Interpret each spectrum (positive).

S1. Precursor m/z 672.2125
91.0546(100) [C7H7+] / 127.0390(67) [C6H7O3+] / 105.0185(41) [C3H5O4+] / 85.0286(40) [C4H5O2+] / 145.0496(27) [C6H9O4+] / 97.0287(24) [C5H5O2+]
109.0283(22) [C6H5O2+] / 231.0492(12) [C9H11O7+] / 159.0285(11) [C6H7O5+] / 87.0081(8) [C3H3O3+]
Likely formula C29H34O17 ([M+NH4]+, ion C29H38NO17+). Likely class: Organooxygen compounds. Retention 295 s.

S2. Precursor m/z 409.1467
247.0936(100) [C12H16NaO4+ (loss of C6H10O5)] / 409.1454(77) [precursor] / 185.0418(57) [C6H10NaO5+]
The ion is C18H26NaO9+. Retention 296 s.

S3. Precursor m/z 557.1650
105.0337(100) [C7H5O+] / 123.0440(47) [C7H7O2+] / 139.0388(46) [C7H7O3+] / 249.0752(45) [C13H13O5+] / 273.0749(22) [C15H13O5+] / 181.0492(19) [C9H9O4+]
247.0596(16) [C13H11O5+] / 127.0389(16) [C6H7O3+] / 205.0492(14) [C11H9O4+] / 267.0842(13)
Likely formula C28H28O12 ([M+H]+, ion C28H29O12+). Likely class: Flavonoids. Retention 300 s.

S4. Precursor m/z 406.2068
191.1063(100) [C12H15O2+] / 227.1273(60) [C12H19O4+ (loss of C6H13NO5)] / 163.1114(47) [C11H15O+] / 209.1168(34) [C12H17O3+ (loss of C6H15NO6)] / 181.1219(26) [C11H17O2+] / 99.0443(10) [C5H7O2+]
145.1006(6) [C11H13+] / 121.1012(6) [C9H13+] / 107.0858(5) [C8H11+] / 85.0289(5)
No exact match. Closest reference: Deoxyloganic acid (Not validated), CC1CCC2C(C(=O)O)=COC(OC3OC(CO)C(O)C(O)C3O)C12 ([M+NH4]+ 378.1759), shifted by +28.0313 (+C2H4). That gives C18H28O9 ([M+NH4]+). The scaffold is a hypothesis. Retention 302 s.

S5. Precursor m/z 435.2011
181.0857(100) [C10H13O3+] / 189.0907(93) [C12H13O2+] / 360.1559(76) [C20H24O6+•] / 167.0697(49) [C9H11O3+] / 361.1642(46) [C20H25O6+ (loss of C3H6O2)] / 285.1120(34) [C17H17O4+ (loss of C6H14O4)]
315.1227(24) [C18H19O5+ (loss of C5H12O3)] / 317.1395(21) [C18H21O5+ (loss of C5H10O3)] / 343.1538(20) [C20H23O5+ (loss of C3H8O3)] / 346.1416(17) [C19H22O6+•]
The ion is C23H31O8+. Retention 302 s.

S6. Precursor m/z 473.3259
473.3254(100) [precursor] / 201.1270(79) [C14H17O+] / 455.3150(34) [C29H43O4+ (loss of H2O)] / 203.1426(33) [C14H19O+] / 199.1116(31) [C14H15O+] / 215.1428(27) [C15H19O+]
147.0802(21) [C10H11O+] / 437.3016(8) / 161.0960(8) [C11H13O+] / 419.2937(7) [C29H39O2+ (loss of 3 H2O)]
The ion is C29H45O5+. Retention 303 s.

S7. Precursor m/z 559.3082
559.3076(100) [precursor] / 397.2552(77) [C20H38NaO6+ (loss of C6H10O5)] / 137.0595(28) [C8H9O2+] / 138.0628(12)
Likely formula C26H48O11 ([M+Na]+, ion C26H48NaO11+). Retention 304 s.
Structure candidates for C26H48O11 [M+Na]+, most likely first: glas#24, CC(CCCCCCCCCCCC(=O)OC1OC(CO)C(O)C(O)C1O)OC1OC(C)C(O)CC1O (0.13); COC1CC(CC(CO)C(CO)CC2CCC(OC3OC(CO)C(O)C(O)C3O)C(OC)C2)CCC1O (0.06); other (0.81)

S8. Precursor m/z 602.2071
91.0545(100) [C7H7+] / 85.0287(40) [C4H5O2+] / 145.0492(36) [C6H9O4+] / 127.0389(19) [C6H7O3+] / 261.0753(15) [C14H13O5+] / 97.0286(10) [C5H5O2+]
163.0596(8) [C6H11O5+] / 109.0289(3)
Likely formula C26H32O15 ([M+NH4]+, ion C26H36NO15+). Retention 307 s.

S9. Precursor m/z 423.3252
201.1634(100) [C15H21+] / 191.1426(95) [C13H19O+] / 423.3249(93) [precursor] / 187.1478(86) [C14H19+] / 173.1322(63) [C13H17+] / 221.1531(50) [C14H21O2+]
203.1431(30) [C14H19O+] / 175.1480(28) [C13H19+] / 95.0858(23) [C7H11+] / 145.1008(23) [C11H13+]
The ion is C29H43O2+. Retention 310 s.

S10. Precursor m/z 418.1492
134.0599(100) [C8H8NO+] / 105.0336(63) [C7H5O+] / 152.0701(26) [C8H10NO2+] / 249.0753(16) [C13H13O5+ (loss of C8H11NO3)] / 106.0654(14) [C7H8N+] / 85.0289(9) [C4H5O2+]
123.0437(9) [C7H7O2+] / 267.0863(8) [C13H15O6+ (loss of C8H9NO2)] / 337.6616(8) / 337.6963(7)
Likely formula C21H23NO8 ([M+H]+, ion C21H24NO8+). Retention 313 s.
Structure candidates for C21H23NO8 [M+H]+, most likely first: NC(=O)C(OC1OC(COC(=O)c2ccccc2)C(O)C(O)C1O)c1ccccc1 (0.49); other (0.51)

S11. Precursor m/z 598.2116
105.0337(100) [C7H5O+] / 249.0754(86) [C13H13O5+] / 267.0855(50) [C13H15O6+] / 127.0388(24) [C6H7O3+] / 97.0285(14) [C5H5O2+] / 145.0492(9) [C6H9O4+]
123.0440(9) [C7H7O2+] / 231.2719(8) / 342.0113(7) / 412.0381(7)
C27H32O14, [M+NH4]+: O=C(OCC1OC(Oc2ccc(O)cc2COC(=O)C2(O)C(O)CCC(O)C2O)C(O)C(O)C1O)c1ccccc1 or an isomer (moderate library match). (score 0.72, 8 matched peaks). Retention 322 s.

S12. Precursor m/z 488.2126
127.0388(100) [C6H7O3+] / 145.0493(76) [C6H9O4+] / 103.0392(42) [C4H7O3+] / 85.0288(40) [C4H5O2+] / 163.0600(35) [C6H11O5+] / 97.0288(19) [C5H5O2+]
109.0291(11) [C6H5O2+] / 271.0819(10) [C12H15O7+] / 187.0605(7) [C8H11O5+] / 289.0915(7) [C12H17O8+ (loss of C10H17NO3)]
Likely formula C22H30O11 ([M+NH4]+, ion C22H34NO11+). Retention 327 s.
Structure candidates for C22H30O11 [M+NH4]+, most likely first: C=CCc1ccc(OC2OC(COC(=O)CC(C)(O)CC(=O)O)C(O)C(O)C2O)c(OC)c1 (in silico) (0.15); other (0.85)

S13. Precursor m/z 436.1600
249.0751(100) [C13H13O5+ (loss of C8H13NO4)] / 105.0336(89) [C7H5O+] / 267.0857(40) [C13H15O6+ (loss of C8H11NO3)] / 127.0389(24) [C6H7O3+] / 123.0439(14) [C7H7O2+] / 109.0285(13) [C6H5O2+]
97.0286(11) [C5H5O2+] / 145.0493(9) [C6H9O4+] / 81.0339(5) [C5H5O+] / 85.0288(4) [C4H5O2+]
Likely formula C21H22O9 ([M+NH4]+, ion C21H26NO9+). Likely class: Organooxygen compounds. Retention 334 s.
Structure candidates for C21H22O9 [M+NH4]+, most likely first: O=C(OCC1OC(OC(C(=O)O)c2ccccc2)C(O)C(O)C1O)c1ccccc1 (0.44); other (0.56)

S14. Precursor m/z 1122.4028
91.0546(100) [C7H7+] / 129.0545(50) [C6H9O3+] / 85.0288(49) [C4H5O2+] / 147.0652(21) [C6H11O4+] / 245.0811(15) [C14H13O4+] / 255.0855(5) [C12H15O6+]
522.5288(3) / 925.4720(3) / 83.0496(3) / 708.7741(3)
Likely formula C26H32O13 ([2M+NH4]+, ion C52H68NO26+). This ion alone may not settle the call. Retention 338 s.

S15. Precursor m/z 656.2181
91.0545(100) [C7H7+] / 85.0288(66) [C4H5O2+] / 127.0389(54) [C6H7O3+] / 71.0498(32) [C4H7O+] / 105.0187(31) [C3H5O4+] / 129.0545(22) [C6H9O3+]
237.0755(19) [C12H13O5+] / 109.0290(19) [C6H5O2+] / 145.0495(19) [C6H9O4+] / 231.0499(16) [C9H11O7+]
Likely formula C29H34O16 ([M+NH4]+, ion C29H38NO16+). Likely class: Organooxygen compounds. Retention 344 s.

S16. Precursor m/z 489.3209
203.1428(100) [C14H19O+] / 173.1322(88) [C13H17+] / 185.1322(62) [C14H17+] / 489.3207(39) [precursor] / 231.1377(36) [C15H19O2+] / 453.2966(34)
189.1275(33) [C13H17O+] / 187.1478(32) [C14H19+] / 471.3083(32) / 219.1374(30) [C14H19O2+]
The ion is C29H45O6+. Retention 346 s.

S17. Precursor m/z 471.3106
471.3094(100) [precursor] / 233.1530(84) [C15H21O2+] / 99.0806(55) [C6H11O+] / 453.2996(49) [C29H41O4+ (loss of H2O)] / 219.1374(42) [C14H19O2+] / 435.2881(26) [C29H39O3+ (loss of 2 H2O)]
215.1429(21) [C15H19O+] / 147.0802(14) [C10H11O+] / 173.1320(13) [C13H17+] / 417.2776(12) [C29H37O2+ (loss of 3 H2O)]
The ion is C29H43O5+. Likely class: Steroids and steroid derivatives. Retention 346 s.

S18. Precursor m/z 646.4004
215.1275(100) [C11H19O4+] / 89.0601(22) [C4H9O2+] / 259.1516(19) / 303.1787(16) / 133.0857(14) [C6H13O3+] / 337.6602(8)
311.0558(7) / 347.2053(7) / 475.7501(6) / 413.0725(5)
Likely formula C29H56O14 ([M+NH4]+, ion C29H60NO14+). Retention 347 s.
Structure candidates for C29H56O14 [M+NH4]+, most likely first: O=C(O)CCCCCCCC(=O)OCCOCCOCCOCCOCCOCCOCCOCCOCCOCCO (in silico) (0.16); other (0.84)

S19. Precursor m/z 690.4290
215.1274(100) [C11H19O4+] / 89.0600(29) [C4H9O2+] / 259.1528(23) / 303.1795(19) [C15H27O6+] / 133.0855(17) [C6H13O3+] / 347.2059(8) [C17H31O7+]
444.2922(7) / 241.1445(6) [C13H21O4+] / 605.1840(6) / 207.8710(5)
Likely formula C31H60O15 ([M+NH4]+, ion C31H64NO15+). Retention 348 s.
Structure candidates for C31H60O15 [M+NH4]+, most likely first: O=C(O)CCCCCCCC(=O)OCCOCCOCCOCCOCCOCCOCCOCCOCCOCCOCCO (in silico) (0.20); other (0.80)

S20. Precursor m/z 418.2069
93.0702(100) [C7H9+] / 135.1167(91) [C10H15+] / 127.0390(36) [C6H7O3+] / 105.0184(31) [C3H5O4+] / 79.0546(30) [C6H7+] / 85.0288(28) [C4H5O2+]
107.0856(28) [C8H11+] / 145.0494(22) [C6H9O4+] / 231.0494(14) [C9H11O7+ (loss of C10H21NO2)] / 152.1432(13) [C10H18N+]
Likely formula C19H28O9 ([M+NH4]+, ion C19H32NO9+). Likely class: Prenol lipids. Retention 354 s.

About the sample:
Organism or sample type: Prunus africana
Acquired on: Orbitrap Fusion
Setting: botanical garden, adult live plants
Material: stem
Project: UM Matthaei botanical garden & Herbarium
Tags: Plant peptides
